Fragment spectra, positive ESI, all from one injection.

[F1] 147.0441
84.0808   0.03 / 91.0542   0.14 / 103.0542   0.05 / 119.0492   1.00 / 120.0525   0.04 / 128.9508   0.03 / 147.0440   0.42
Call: Ion formula C9H7O2+; adduct and structure open. Possibly formed in the source. (p = 1.00). It comes off at 93 s.
Peak assignments: 91.0542: C7H7+ (loss of C2O2) | 103.0542: C8H7+ (loss of CO2) | 119.0492: C8H7O+ (loss of CO) | 147.0440: C9H7O2+ (precursor)

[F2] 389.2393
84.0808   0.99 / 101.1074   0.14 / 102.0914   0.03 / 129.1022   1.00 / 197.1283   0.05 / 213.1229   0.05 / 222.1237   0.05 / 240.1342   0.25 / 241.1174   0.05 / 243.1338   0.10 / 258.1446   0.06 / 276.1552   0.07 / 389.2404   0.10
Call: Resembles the [M+H]+ spectrum of H-Lys-Leu-OH (CC(C)CC(NC(=O)C(N)CCCCN)C(=O)O, m/z 260.1969); the precursor differs by +C5H7NO3. Formula C17H32N4O6, [M+H]+. Treat the relationship as a lead only. It comes off at 94 s.
Peak assignments: 84.0808: C5H10N+ | 101.1074: C5H13N2+ | 129.1022: C6H13N2O+ | 213.1229: C10H17N2O3+ | 243.1338: C11H19N2O4+ | 258.1446: C11H20N3O4+ | 276.1552: C11H22N3O5+ | 389.2404: C17H33N4O6+ (precursor)

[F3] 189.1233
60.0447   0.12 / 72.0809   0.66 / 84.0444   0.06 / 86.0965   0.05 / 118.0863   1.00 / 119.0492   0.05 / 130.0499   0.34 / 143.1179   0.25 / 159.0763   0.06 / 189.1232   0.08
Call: Ion formula C8H17N2O3+; adduct and structure open. (p = 1.00). It comes off at 95 s.
Peak assignments: 60.0447: C2H6NO+ | 72.0809: C4H10N+ | 84.0444: C4H6NO+ | 86.0965: C5H12N+ | 118.0863: C5H12NO2+ (loss of C3H5NO) | 130.0499: C5H8NO3+ (loss of C3H9N) | 143.1179: C7H15N2O+ (loss of CH2O2) | 159.0763: C6H11N2O3+ (loss of C2H6) | 189.1232: C8H17N2O3+ (precursor)

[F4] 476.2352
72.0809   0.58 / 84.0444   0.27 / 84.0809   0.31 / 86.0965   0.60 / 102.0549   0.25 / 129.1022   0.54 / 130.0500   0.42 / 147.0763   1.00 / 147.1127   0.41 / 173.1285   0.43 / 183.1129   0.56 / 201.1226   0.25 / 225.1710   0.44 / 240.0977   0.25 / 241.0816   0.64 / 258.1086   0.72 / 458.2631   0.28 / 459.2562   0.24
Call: Ion C19H34N5O9+, likely [M+H]+ of C19H33N5O9; structure open. (p = 0.95). It comes off at 97 s.
Peak assignments: 72.0809: C4H10N+ | 84.0444: C4H6NO+ | 84.0809: C5H10N+ | 86.0965: C5H12N+ | 102.0549: C4H8NO2+ | 129.1022: C6H13N2O+ | 130.0500: C5H8NO3+ | 147.0763: C5H11N2O3+ | 147.1127: C6H15N2O2+ | 173.1285: C8H17N2O2+ | 183.1129: C9H15N2O2+ | 201.1226: C9H17N2O3+ | 225.1710: C11H21N4O+ | 240.0977: C10H14N3O4+ | 241.0816: C10H13N2O5+ | 258.1086: C10H16N3O5+

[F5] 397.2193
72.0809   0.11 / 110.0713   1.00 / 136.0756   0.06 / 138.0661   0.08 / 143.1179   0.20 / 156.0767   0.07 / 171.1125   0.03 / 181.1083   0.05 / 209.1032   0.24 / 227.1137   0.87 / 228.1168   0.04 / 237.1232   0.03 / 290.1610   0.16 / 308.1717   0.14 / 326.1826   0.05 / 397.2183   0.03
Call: Ion C17H29N6O5+, likely [M+H]+ of C17H28N6O5; structure open. Likely class: Polypeptides. (p = 0.98). It comes off at 100 s.
Peak assignments: 72.0809: C4H10N+ | 110.0713: C5H8N3+ | 136.0756: C8H10NO+ | 138.0661: C6H8N3O+ | 143.1179: C7H15N2O+ | 156.0767: C6H10N3O2+ | 181.1083: C8H13N4O+ | 209.1032: C9H13N4O2+ | 227.1137: C9H15N4O3+ | 290.1610: C14H20N5O2+ | 308.1717: C14H22N5O3+ (loss of C3H7NO2) | 326.1826: C14H24N5O4+ (loss of C3H5NO) | 397.2183: C17H29N6O5+ (precursor)
Candidates for C17H28N6O5 [M+H]+, with the chance of each: CC(C)CC(NC(=O)CN)C(=O)NC(Cc1cnc[nH]1)C(=O)NC(C)C(=O)O (in silico): 12% | CCC(C)C(NC(=O)CN)C(=O)NC(Cc1cnc[nH]1)C(=O)NC(C)C(=O)O (in silico): 10% | other: 78%

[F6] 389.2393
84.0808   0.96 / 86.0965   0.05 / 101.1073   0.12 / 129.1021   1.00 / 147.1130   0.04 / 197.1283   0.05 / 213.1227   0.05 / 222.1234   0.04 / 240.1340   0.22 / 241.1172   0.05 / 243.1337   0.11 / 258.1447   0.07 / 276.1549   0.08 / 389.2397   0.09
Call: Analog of H-Lys-Leu-OH (CC(C)CC(NC(=O)C(N)CCCCN)C(=O)O); mass difference +129.0426, +C5H7NO3. That gives C17H32N4O6 ([M+H]+). The formula is firmer than the structure. It comes off at 100 s.
Peak assignments: 84.0808: C5H10N+ | 86.0965: C5H12N+ | 101.1073: C5H13N2+ | 129.1021: C6H13N2O+ | 147.1130: C6H15N2O2+ | 213.1227: C10H17N2O3+ | 243.1337: C11H19N2O4+ | 258.1447: C11H20N3O4+ | 276.1549: C11H22N3O5+ | 389.2397: C17H33N4O6+ (precursor)

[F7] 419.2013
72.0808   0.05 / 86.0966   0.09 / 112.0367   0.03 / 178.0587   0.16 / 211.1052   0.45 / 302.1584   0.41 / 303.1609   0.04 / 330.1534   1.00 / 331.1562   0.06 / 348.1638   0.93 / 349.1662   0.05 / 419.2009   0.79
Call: Ion C17H28N6NaO5+, likely [M+Na]+ of C17H28N6O5; structure open. Likely class: Polypeptides. (p = 0.98). It comes off at 101 s.
Peak assignments: 72.0808: C4H10N+ | 86.0966: C5H12N+ | 178.0587: C6H9N3NaO2+ | 211.1052: C8H16N2NaO3+ | 302.1584: C13H21N5NaO2+ | 330.1534: C14H21N5NaO3+ (loss of C3H7NO2) | 348.1638: C14H23N5NaO4+ (loss of C3H5NO) | 419.2009: C17H28N6NaO5+ (precursor)

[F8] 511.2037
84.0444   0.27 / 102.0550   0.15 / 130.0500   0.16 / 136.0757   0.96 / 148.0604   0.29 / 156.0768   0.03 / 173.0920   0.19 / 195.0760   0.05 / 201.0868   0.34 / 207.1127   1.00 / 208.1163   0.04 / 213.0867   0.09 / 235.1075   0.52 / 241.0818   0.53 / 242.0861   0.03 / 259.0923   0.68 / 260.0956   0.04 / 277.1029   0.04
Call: Ion formula C22H31N4O10+; adduct and structure open. Likely class: Polypeptides. (p = 1.00). It comes off at 103 s.
Peak assignments: 84.0444: C4H6NO+ | 102.0550: C4H8NO2+ | 130.0500: C5H8NO3+ | 136.0757: C8H10NO+ | 148.0604: C5H10NO4+ | 173.0920: C7H13N2O3+ | 195.0760: C9H11N2O3+ | 201.0868: C8H13N2O4+ | 207.1127: C11H15N2O2+ | 213.0867: C9H13N2O4+ | 235.1075: C12H15N2O3+ | 241.0818: C10H13N2O5+ | 259.0923: C10H15N2O6+ | 277.1029: C10H17N2O7+

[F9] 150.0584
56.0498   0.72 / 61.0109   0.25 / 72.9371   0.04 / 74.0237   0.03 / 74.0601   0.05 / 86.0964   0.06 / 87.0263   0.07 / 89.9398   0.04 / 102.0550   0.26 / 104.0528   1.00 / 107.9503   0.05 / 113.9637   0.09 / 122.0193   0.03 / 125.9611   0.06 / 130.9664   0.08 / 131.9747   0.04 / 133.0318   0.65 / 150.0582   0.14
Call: Neutral formula C5H11NO2S ([M+H]+); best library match Methionine, SMILES CSCCC(N)C(=O)O. Compound class: Carboxylic acids and derivatives. It comes off at 103 s.
Peak assignments: 56.0498: C3H6N+ (loss of C2H6O2S) | 61.0109: C2H5S+ (loss of C3H7NO2) | 74.0237: C2H4NO2+ (loss of C3H8S) | 74.0601: C3H8NO+ (loss of C2H4OS) | 87.0263: C4H7S+ (loss of CH5NO2) | 102.0550: C4H8NO2+ (loss of CH4S) | 104.0528: C4H10NS+ (loss of CH2O2) | 133.0318: C5H9O2S+ (loss of NH3) | 150.0582: C5H12NO2S+ (precursor)

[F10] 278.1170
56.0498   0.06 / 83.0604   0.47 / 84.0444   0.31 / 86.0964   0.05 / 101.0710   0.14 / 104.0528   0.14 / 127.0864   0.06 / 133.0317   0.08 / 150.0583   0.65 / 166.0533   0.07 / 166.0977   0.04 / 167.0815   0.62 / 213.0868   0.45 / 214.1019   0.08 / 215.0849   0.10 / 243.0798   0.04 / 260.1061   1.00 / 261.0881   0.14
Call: Ion C10H20N3O4S+, likely [M+H]+ of C10H19N3O4S; structure open. Likely class: Carboxylic acids and derivatives. (p = 0.98). It comes off at 103 s.
Peak assignments: 56.0498: C3H6N+ | 83.0604: C4H7N2+ | 84.0444: C4H6NO+ | 86.0964: C5H12N+ | 101.0710: C4H9N2O+ | 104.0528: C4H10NS+ | 127.0864: C6H11N2O+ | 133.0317: C5H9O2S+ | 150.0583: C5H12NO2S+ | 166.0533: C5H12NO3S+ | 166.0977: C8H12N3O+ | 167.0815: C8H11N2O2+ | 213.0868: C9H13N2O4+ (loss of CH7NS) | 215.0849: C9H15N2O2S+ (loss of CH5NO2) | 243.0798: C10H15N2O3S+ (loss of H2O + NH3) | 260.1061: C10H18N3O3S+ (loss of H2O)
Candidates for C10H19N3O4S [M+H]+, with the chance of each: Gln-Met, CSCCC(NC(=O)C(N)CCC(N)=O)C(=O)O: 45% | other: 55%

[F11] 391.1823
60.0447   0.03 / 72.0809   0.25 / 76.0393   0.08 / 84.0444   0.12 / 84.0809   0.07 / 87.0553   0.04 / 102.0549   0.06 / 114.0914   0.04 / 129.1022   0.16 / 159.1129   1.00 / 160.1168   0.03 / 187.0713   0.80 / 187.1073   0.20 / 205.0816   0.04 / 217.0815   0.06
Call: Ion C15H27N4O8+, likely [M+H]+ of C15H26N4O8; structure open. Likely class: Polypeptides. (p = 0.99). It comes off at 104 s.
Peak assignments: 72.0809: C4H10N+ | 76.0393: C2H6NO2+ | 84.0444: C4H6NO+ | 84.0809: C5H10N+ | 87.0553: C3H7N2O+ | 102.0549: C4H8NO2+ | 114.0914: C6H12NO+ | 129.1022: C6H13N2O+ | 159.1129: C7H15N2O2+ | 187.0713: C7H11N2O4+ | 187.1073: C8H15N2O3+ | 205.0816: C7H13N2O5+ | 217.0815: C8H13N2O5+
Candidates for C15H26N4O8 [M+H]+, with the chance of each: CC(C)C(NC(=O)C(N)CO)C(=O)NC(CCC(=O)O)C(=O)NCC(=O)O (in silico): 18% | AS-I toxin, CC(C)C(NC(=O)C(N)CO)C(=O)NCC(=O)NC(CCC(=O)O)C(=O)O: 3% | other: 79%

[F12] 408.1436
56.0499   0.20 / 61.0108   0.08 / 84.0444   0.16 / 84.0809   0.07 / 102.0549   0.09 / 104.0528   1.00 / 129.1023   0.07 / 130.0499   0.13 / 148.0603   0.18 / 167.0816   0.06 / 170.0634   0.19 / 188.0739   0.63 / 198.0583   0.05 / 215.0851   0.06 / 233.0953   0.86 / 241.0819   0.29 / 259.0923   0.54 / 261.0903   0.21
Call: Ion C15H26N3O8S+, likely [M+H]+ of C15H25N3O8S; structure open. (p = 1.00). It comes off at 105 s.
Peak assignments: 56.0499: C3H6N+ | 61.0108: C2H5S+ | 84.0444: C4H6NO+ | 84.0809: C5H10N+ | 102.0549: C4H8NO2+ | 104.0528: C4H10NS+ | 129.1023: C6H13N2O+ | 130.0499: C5H8NO3+ | 148.0603: C5H10NO4+ | 167.0816: C8H11N2O2+ | 170.0634: C8H12NOS+ | 188.0739: C8H14NO2S+ | 198.0583: C9H12NO2S+ | 215.0851: C9H15N2O2S+ | 233.0953: C9H17N2O3S+ | 241.0819: C10H13N2O5+ | 259.0923: C10H15N2O6+ | 261.0903: C10H17N2O4S+
Candidates for C15H25N3O8S [M+H]+, with the chance of each: Met-Glu-Glu, CSCCC(N)C(=O)NC(CCC(=O)O)C(=O)NC(CCC(=O)O)C(=O)O: 45% | other: 55%

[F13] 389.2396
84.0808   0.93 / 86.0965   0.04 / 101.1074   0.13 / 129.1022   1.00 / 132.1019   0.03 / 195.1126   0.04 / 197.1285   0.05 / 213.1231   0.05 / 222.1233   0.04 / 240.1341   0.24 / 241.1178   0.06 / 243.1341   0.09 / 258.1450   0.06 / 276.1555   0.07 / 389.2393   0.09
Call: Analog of H-Lys-Leu-OH (CC(C)CC(NC(=O)C(N)CCCCN)C(=O)O); mass difference +129.0426, +C5H7NO3. That gives C17H32N4O6 ([M+H]+). Treat the relationship as a lead only. It comes off at 106 s.
Peak assignments: 84.0808: C5H10N+ | 86.0965: C5H12N+ | 101.1074: C5H13N2+ | 129.1022: C6H13N2O+ | 132.1019: C6H14NO2+ | 213.1231: C10H17N2O3+ | 243.1341: C11H19N2O4+ | 258.1450: C11H20N3O4+ | 276.1555: C11H22N3O5+ | 389.2393: C17H33N4O6+ (precursor)

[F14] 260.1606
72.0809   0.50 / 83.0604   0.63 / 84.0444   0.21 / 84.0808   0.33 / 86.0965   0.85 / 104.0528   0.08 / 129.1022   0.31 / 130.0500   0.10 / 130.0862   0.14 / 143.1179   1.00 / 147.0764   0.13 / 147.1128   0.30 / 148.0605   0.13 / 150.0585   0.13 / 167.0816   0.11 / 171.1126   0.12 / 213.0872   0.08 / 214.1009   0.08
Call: Ion C11H22N3O4+, likely [M+H]+ of C11H21N3O4; structure open. (p = 0.99). It comes off at 106 s.
Peak assignments: 72.0809: C4H10N+ | 83.0604: C4H7N2+ | 84.0444: C4H6NO+ | 84.0808: C5H10N+ | 86.0965: C5H12N+ | 129.1022: C6H13N2O+ | 130.0500: C5H8NO3+ | 130.0862: C6H12NO2+ | 143.1179: C7H15N2O+ | 147.0764: C5H11N2O3+ | 147.1128: C6H15N2O2+ | 148.0605: C5H10NO4+ | 167.0816: C8H11N2O2+ (loss of C3H11NO2) | 171.1126: C8H15N2O2+ (loss of C3H7NO2)

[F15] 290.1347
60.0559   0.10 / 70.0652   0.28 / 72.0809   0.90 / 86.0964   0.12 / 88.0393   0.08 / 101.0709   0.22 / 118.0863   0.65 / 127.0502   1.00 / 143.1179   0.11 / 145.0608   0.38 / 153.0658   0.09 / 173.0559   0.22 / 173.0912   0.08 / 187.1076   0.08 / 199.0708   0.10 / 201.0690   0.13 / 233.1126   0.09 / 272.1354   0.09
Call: Ion C11H20N3O6+, likely [M+H]+ of C11H19N3O6; structure open. (p = 0.97). It comes off at 106 s.
Peak assignments: 70.0652: C4H8N+ | 72.0809: C4H10N+ | 86.0964: C5H12N+ | 88.0393: C3H6NO2+ | 101.0709: C4H9N2O+ | 118.0863: C5H12NO2+ | 127.0502: C5H7N2O2+ | 143.1179: C7H15N2O+ | 145.0608: C5H9N2O3+ | 153.0658: C7H9N2O2+ | 173.0559: C6H9N2O4+ | 173.0912: C7H13N2O3+ | 187.1076: C8H15N2O3+ | 199.0708: C8H11N2O4+ (loss of C3H9NO2) | 233.1126: C9H17N2O5+ (loss of C2H3NO)
Candidates for C11H19N3O6 [M+H]+, with the chance of each: Gly-Asp-Val, CC(C)C(NC(=O)C(CC(=O)O)NC(=O)CN)C(=O)O: 47% | other: 53%

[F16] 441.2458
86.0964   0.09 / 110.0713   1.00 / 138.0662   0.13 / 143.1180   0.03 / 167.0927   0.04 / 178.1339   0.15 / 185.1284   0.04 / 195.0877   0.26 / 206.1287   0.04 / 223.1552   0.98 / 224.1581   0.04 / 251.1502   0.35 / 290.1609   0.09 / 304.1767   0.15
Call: Ion C19H33N6O6+, likely [M+H]+ of C19H32N6O6; structure open. Likely class: Polypeptides. (p = 0.99). It comes off at 107 s.
Peak assignments: 86.0964: C5H12N+ | 110.0713: C5H8N3+ | 138.0662: C6H8N3O+ | 167.0927: C7H11N4O+ | 178.1339: C10H16N3+ | 195.0877: C8H11N4O2+ | 223.1552: C11H19N4O+ | 251.1502: C12H19N4O2+ | 290.1609: C14H20N5O2+ | 304.1767: C15H22N5O2+
Candidates for C19H32N6O6 [M+H]+, with the chance of each: CC(C)CC(NC(=O)C(N)Cc1cnc[nH]1)C(=O)NC(C)C(=O)NC(C(=O)O)C(C)O (in silico): 9% | CCC(C)C(NC(=O)C(N)Cc1cnc[nH]1)C(=O)NC(C)C(=O)NC(C(=O)O)C(C)O (in silico): 3% | other: 88%

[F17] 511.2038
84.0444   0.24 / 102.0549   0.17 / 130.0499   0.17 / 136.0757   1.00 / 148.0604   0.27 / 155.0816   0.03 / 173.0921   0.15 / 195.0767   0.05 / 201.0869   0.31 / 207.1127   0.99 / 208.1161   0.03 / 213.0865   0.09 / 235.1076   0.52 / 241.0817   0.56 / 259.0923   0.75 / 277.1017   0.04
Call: Ion formula C22H31N4O10+; adduct and structure open. Likely class: Polypeptides. (p = 1.00). It comes off at 108 s.
Peak assignments: 84.0444: C4H6NO+ | 102.0549: C4H8NO2+ | 130.0499: C5H8NO3+ | 136.0757: C8H10NO+ | 148.0604: C5H10NO4+ | 173.0921: C7H13N2O3+ | 195.0767: C9H11N2O3+ | 201.0869: C8H13N2O4+ | 207.1127: C11H15N2O2+ | 213.0865: C9H13N2O4+ | 235.1076: C12H15N2O3+ | 241.0817: C10H13N2O5+ | 259.0923: C10H15N2O6+

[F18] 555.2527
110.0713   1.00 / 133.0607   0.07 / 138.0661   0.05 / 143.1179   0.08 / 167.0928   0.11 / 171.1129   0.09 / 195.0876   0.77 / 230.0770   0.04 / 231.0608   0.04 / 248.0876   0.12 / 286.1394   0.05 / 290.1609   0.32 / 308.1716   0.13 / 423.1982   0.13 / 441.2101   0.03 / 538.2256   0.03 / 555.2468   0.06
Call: Ion C22H35N8O9+, likely [M+H]+ of C22H34N8O9; structure open. Likely class: Polypeptides. (p = 0.99). It comes off at 109 s.
Peak assignments: 110.0713: C5H8N3+ | 133.0607: C4H9N2O3+ | 138.0661: C6H8N3O+ | 143.1179: C7H15N2O+ | 167.0928: C7H11N4O+ | 171.1129: C8H15N2O2+ | 195.0876: C8H11N4O2+ | 231.0608: C8H11N2O6+ | 248.0876: C8H14N3O6+ | 286.1394: C12H20N3O5+ | 290.1609: C14H20N5O2+ | 308.1716: C14H22N5O3+ | 423.1982: C18H27N6O6+ | 555.2468: C22H35N8O9+ (precursor)
Candidates for C22H34N8O9 [M+H]+, with the chance of each: CC(C)CC(NC(=O)CNC(=O)C(N)Cc1cnc[nH]1)C(=O)NC(CC(=O)O)C(=O)NC(CC(N)=O)C(=O)O (in silico): 15% | other: 85%

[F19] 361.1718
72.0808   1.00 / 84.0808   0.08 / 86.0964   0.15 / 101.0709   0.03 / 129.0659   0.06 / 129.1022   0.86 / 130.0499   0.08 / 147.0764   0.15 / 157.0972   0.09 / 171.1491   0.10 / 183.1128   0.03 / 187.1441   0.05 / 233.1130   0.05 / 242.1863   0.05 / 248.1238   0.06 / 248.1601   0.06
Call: Ion C14H25N4O7+, likely [M+H]+ of C14H24N4O7; structure open. (p = 0.90). It comes off at 110 s.
Peak assignments: 72.0808: C4H10N+ | 84.0808: C5H10N+ | 86.0964: C5H12N+ | 129.0659: C5H9N2O2+ | 129.1022: C6H13N2O+ | 130.0499: C5H8NO3+ | 147.0764: C5H11N2O3+ | 157.0972: C7H13N2O2+ | 171.1491: C9H19N2O+ | 187.1441: C9H19N2O2+ | 233.1130: C9H17N2O5+ | 242.1863: C12H24N3O2+ | 248.1238: C9H18N3O5+ | 248.1601: C10H22N3O4+

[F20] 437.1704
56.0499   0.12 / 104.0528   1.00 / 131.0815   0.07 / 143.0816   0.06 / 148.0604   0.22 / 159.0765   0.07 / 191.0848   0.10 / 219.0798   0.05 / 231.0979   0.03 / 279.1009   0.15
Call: Ion C16H29N4O8S+, likely [M+H]+ of C16H28N4O8S; structure open. Likely class: Polypeptides. (p = 1.00). It comes off at 112 s.
Peak assignments: 56.0499: C3H6N+ | 104.0528: C4H10NS+ | 131.0815: C5H11N2O2+ | 143.0816: C6H11N2O2+ | 148.0604: C5H10NO4+ | 159.0765: C6H11N2O3+ | 279.1009: C10H19N2O5S+
Candidates for C16H28N4O8S [M+H]+, with the chance of each: CSCCC(NC(=O)C(CO)NC(=O)C(C)N)C(=O)NC(CCC(=O)O)C(=O)O (in silico): 17% | other: 83%

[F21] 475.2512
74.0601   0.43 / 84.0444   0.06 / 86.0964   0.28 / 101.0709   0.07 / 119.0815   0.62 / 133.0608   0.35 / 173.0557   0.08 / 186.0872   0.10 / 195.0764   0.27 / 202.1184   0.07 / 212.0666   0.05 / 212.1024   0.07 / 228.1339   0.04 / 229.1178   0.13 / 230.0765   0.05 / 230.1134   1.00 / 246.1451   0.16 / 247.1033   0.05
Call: Ion formula C19H35N6O8+; adduct and structure open. Likely class: Polypeptides. (p = 1.00). It comes off at 112 s.
Peak assignments: 74.0601: C3H8NO+ | 84.0444: C4H6NO+ | 86.0964: C5H12N+ | 101.0709: C4H9N2O+ | 119.0815: C4H11N2O2+ | 133.0608: C4H9N2O3+ | 173.0557: C6H9N2O4+ | 186.0872: C7H12N3O3+ | 195.0764: C9H11N2O3+ | 202.1184: C8H16N3O3+ | 212.0666: C8H10N3O4+ | 212.1024: C9H14N3O3+ | 228.1339: C10H18N3O3+ | 229.1178: C10H17N2O4+ | 230.0765: C8H12N3O5+ | 230.1134: C9H16N3O4+ | 246.1451: C10H20N3O4+ | 247.1033: C8H15N4O5+

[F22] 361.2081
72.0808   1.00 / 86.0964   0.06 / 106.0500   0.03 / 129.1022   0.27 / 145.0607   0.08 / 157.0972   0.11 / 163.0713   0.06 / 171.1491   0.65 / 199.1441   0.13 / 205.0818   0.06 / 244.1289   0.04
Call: Ion C15H29N4O6+, likely [M+H]+ of C15H28N4O6; structure open. Likely class: Polypeptides. (p = 0.99). It comes off at 113 s.
Peak assignments: 72.0808: C4H10N+ | 86.0964: C5H12N+ | 129.1022: C6H13N2O+ | 145.0607: C5H9N2O3+ | 157.0972: C7H13N2O2+ | 163.0713: C5H11N2O4+ | 171.1491: C9H19N2O+ | 199.1441: C10H19N2O2+ | 205.0818: C7H13N2O5+
Candidates for C15H28N4O6 [M+H]+, with the chance of each: CC(C)C(N)C(=O)NC(C(=O)NCC(=O)NC(CO)C(=O)O)C(C)C (in silico): 22% | other: 78%

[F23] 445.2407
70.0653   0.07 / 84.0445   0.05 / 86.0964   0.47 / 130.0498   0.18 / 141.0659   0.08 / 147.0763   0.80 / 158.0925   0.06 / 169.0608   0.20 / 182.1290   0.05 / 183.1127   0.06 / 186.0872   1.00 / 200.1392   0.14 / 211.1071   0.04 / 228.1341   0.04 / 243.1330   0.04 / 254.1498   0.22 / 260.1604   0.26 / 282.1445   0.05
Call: Ion C18H33N6O7+, likely [M+H]+ of C18H32N6O7; structure open. Likely class: Polypeptides. (p = 0.99). It comes off at 113 s.
Peak assignments: 70.0653: C4H8N+ | 84.0445: C4H6NO+ | 86.0964: C5H12N+ | 130.0498: C5H8NO3+ | 141.0659: C6H9N2O2+ | 147.0763: C5H11N2O3+ | 158.0925: C6H12N3O2+ | 169.0608: C7H9N2O3+ | 182.1290: C9H16N3O+ | 183.1127: C9H15N2O2+ | 186.0872: C7H12N3O3+ | 200.1392: C9H18N3O2+ | 211.1071: C10H15N2O3+ | 228.1341: C10H18N3O3+ | 243.1330: C11H19N2O4+ | 254.1498: C12H20N3O3+ | 260.1604: C11H22N3O4+ | 282.1445: C13H20N3O4+

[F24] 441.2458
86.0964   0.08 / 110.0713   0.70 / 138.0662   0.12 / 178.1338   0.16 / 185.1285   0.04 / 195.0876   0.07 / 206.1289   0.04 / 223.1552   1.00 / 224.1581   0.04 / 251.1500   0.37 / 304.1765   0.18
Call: Ion C19H33N6O6+, likely [M+H]+ of C19H32N6O6; structure open. Likely class: Polypeptides. (p = 1.00). It comes off at 114 s.
Peak assignments: 86.0964: C5H12N+ | 110.0713: C5H8N3+ | 138.0662: C6H8N3O+ | 178.1338: C10H16N3+ | 185.1285: C9H17N2O2+ | 195.0876: C8H11N4O2+ | 206.1289: C11H16N3O+ | 223.1552: C11H19N4O+ | 251.1500: C12H19N4O2+ | 304.1765: C15H22N5O2+
Candidates for C19H32N6O6 [M+H]+, with the chance of each: CC(C)CC(NC(=O)C(N)Cc1cnc[nH]1)C(=O)NC(C)C(=O)NC(C(=O)O)C(C)O (in silico): 9% | CCC(C)C(NC(=O)C(N)Cc1cnc[nH]1)C(=O)NC(C)C(=O)NC(C(=O)O)C(C)O (in silico): 3% | other: 88%

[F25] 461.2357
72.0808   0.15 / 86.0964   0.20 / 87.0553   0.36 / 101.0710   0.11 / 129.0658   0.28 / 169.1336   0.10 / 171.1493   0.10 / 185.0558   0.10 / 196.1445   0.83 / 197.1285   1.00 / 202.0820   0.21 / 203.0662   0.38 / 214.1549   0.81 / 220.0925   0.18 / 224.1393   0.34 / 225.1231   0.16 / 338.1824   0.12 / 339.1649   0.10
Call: Ion C18H33N6O8+, likely [M+H]+ of C18H32N6O8; structure open. Likely class: Polypeptides. (p = 1.00). It comes off at 114 s.
Peak assignments: 72.0808: C4H10N+ | 86.0964: C5H12N+ | 87.0553: C3H7N2O+ | 101.0710: C4H9N2O+ | 129.0658: C5H9N2O2+ | 169.1336: C9H17N2O+ | 171.1493: C9H19N2O+ | 185.0558: C7H9N2O4+ | 196.1445: C10H18N3O+ | 197.1285: C10H17N2O2+ | 202.0820: C7H12N3O4+ | 203.0662: C7H11N2O5+ | 214.1549: C10H20N3O2+ | 220.0925: C7H14N3O5+ | 224.1393: C11H18N3O2+ | 225.1231: C11H17N2O3+ | 338.1824: C15H24N5O4+

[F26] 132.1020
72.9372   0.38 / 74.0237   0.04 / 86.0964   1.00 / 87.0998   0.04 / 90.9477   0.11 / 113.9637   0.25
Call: Ion formula C6H14NO2+; adduct and structure open. Likely class: Carboxylic acids and derivatives. Possibly formed in the source. (p = 1.00). It comes off at 114 s.
Peak assignments: 74.0237: C2H4NO2+ (loss of C4H10) | 86.0964: C5H12N+ (loss of CH2O2)

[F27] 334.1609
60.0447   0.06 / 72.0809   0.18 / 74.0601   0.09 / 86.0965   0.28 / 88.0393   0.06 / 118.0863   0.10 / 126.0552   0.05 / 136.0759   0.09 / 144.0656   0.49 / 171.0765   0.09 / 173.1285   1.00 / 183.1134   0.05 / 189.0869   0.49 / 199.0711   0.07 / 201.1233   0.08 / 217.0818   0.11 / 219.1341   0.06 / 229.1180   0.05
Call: Ion C13H24N3O7+, likely [M+H]+ of C13H23N3O7; structure open. (p = 0.97). It comes off at 115 s.
Peak assignments: 60.0447: C2H6NO+ | 72.0809: C4H10N+ | 74.0601: C3H8NO+ | 86.0965: C5H12N+ | 88.0393: C3H6NO2+ | 118.0863: C5H12NO2+ | 126.0552: C6H8NO2+ | 136.0759: C8H10NO+ | 144.0656: C6H10NO3+ | 171.0765: C7H11N2O3+ | 173.1285: C8H17N2O2+ | 183.1134: C9H15N2O2+ | 189.0869: C7H13N2O4+ | 199.0711: C8H11N2O4+ | 201.1233: C9H17N2O3+ | 217.0818: C8H13N2O5+ | 219.1341: C9H19N2O4+ | 229.1180: C10H17N2O4+
Candidates for C13H23N3O7 [M+H]+, with the chance of each: Asp-Thr-Val, CC(C)C(NC(=O)C(NC(=O)C(N)CC(=O)O)C(C)O)C(=O)O: 7% | Thr-Asp-Val, CC(C)C(NC(=O)C(CC(=O)O)NC(=O)C(N)C(C)O)C(=O)O: 5% | Ser-Glu-Val, CC(C)C(NC(=O)C(CCC(=O)O)NC(=O)C(N)CO)C(=O)O: 4% | other: 84%

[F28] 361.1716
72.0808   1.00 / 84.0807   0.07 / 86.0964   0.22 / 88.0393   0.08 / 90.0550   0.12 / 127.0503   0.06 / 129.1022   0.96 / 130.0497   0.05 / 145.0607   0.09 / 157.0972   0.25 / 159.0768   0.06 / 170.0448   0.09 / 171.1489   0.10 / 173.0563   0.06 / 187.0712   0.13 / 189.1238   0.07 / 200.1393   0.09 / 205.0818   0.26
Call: Ion C14H25N4O7+, likely [M+H]+ of C14H24N4O7; structure open. (p = 0.90). It comes off at 117 s.
Peak assignments: 72.0808: C4H10N+ | 84.0807: C5H10N+ | 86.0964: C5H12N+ | 88.0393: C3H6NO2+ | 90.0550: C3H8NO2+ | 127.0503: C5H7N2O2+ | 129.1022: C6H13N2O+ | 130.0497: C5H8NO3+ | 145.0607: C5H9N2O3+ | 157.0972: C7H13N2O2+ | 159.0768: C6H11N2O3+ | 170.0448: C7H8NO4+ | 171.1489: C9H19N2O+ | 173.0563: C6H9N2O4+ | 187.0712: C7H11N2O4+ | 189.1238: C8H17N2O3+ | 200.1393: C9H18N3O2+ | 205.0818: C7H13N2O5+

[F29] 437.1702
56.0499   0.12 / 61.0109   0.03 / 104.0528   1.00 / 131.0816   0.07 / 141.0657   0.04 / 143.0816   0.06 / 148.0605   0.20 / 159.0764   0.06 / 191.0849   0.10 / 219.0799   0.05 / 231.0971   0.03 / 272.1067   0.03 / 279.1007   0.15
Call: Ion C16H29N4O8S+, likely [M+H]+ of C16H28N4O8S; structure open. Likely class: Polypeptides. (p = 1.00). It comes off at 117 s.
Peak assignments: 56.0499: C3H6N+ | 104.0528: C4H10NS+ | 131.0816: C5H11N2O2+ | 143.0816: C6H11N2O2+ | 148.0605: C5H10NO4+ | 159.0764: C6H11N2O3+ | 279.1007: C10H19N2O5S+
Candidates for C16H28N4O8S [M+H]+, with the chance of each: CSCCC(NC(=O)C(CO)NC(=O)C(C)N)C(=O)NC(CCC(=O)O)C(=O)O (in silico): 17% | other: 83%

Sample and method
Organism listed for the study: Mammalia
Acquired on: Q Exactive
Study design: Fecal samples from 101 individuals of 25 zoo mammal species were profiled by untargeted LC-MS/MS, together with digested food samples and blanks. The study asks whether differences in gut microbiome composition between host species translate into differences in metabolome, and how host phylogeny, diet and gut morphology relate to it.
Method: LC-MS/MS, Q Exactive, DDA
Material: in vitro digested food
Extract: 50% methanol
Title: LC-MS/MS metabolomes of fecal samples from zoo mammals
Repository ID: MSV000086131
